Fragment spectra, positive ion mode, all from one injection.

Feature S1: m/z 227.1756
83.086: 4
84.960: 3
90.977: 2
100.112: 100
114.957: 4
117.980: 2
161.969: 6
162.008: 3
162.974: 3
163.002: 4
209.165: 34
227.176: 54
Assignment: C12H23N2O2+; most likely C12H22N2O2 as [M+H]+. No structure assigned. Confidence 0.92. Eluted at 13.2 min.
Candidates for C12H22N2O2 [M+H]+, with the chance of each: 1,8-diazacyclotetradecane-2,7-dione, O=C1CCCCC(=O)NCCCCCCN1, p=0.44 | none of these, p=0.56
Fragment ions: 100.112: C6H14N+ | 209.165: C12H21N2O+ loss of H2O | 227.176: precursor

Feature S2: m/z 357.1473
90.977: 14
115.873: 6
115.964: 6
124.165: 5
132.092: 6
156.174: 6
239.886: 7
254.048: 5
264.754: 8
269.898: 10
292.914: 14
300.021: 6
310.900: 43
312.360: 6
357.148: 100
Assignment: Unassigned. Eluted at 13.1 min.

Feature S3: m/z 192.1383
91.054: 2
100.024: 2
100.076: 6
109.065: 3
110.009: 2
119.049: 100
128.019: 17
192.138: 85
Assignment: Composition C12H18NO+; not identified further. Confidence 1.00. Eluted at 13.1 min.
Fragment ions: 100.076: C5H10NO+ loss of C7H8 | 119.049: C8H7O+ loss of C4H11N | 192.138: precursor

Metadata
Source given for the study: environmental samples
Acquired on: Q Exactive
Study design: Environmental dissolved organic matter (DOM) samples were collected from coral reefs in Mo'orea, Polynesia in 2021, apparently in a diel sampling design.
Setting: coral reef
Material: reef water dissolved organic matter
Title: Moorea2021 Diel PearlJam Recharge
Keywords: Coral reefs, DOM
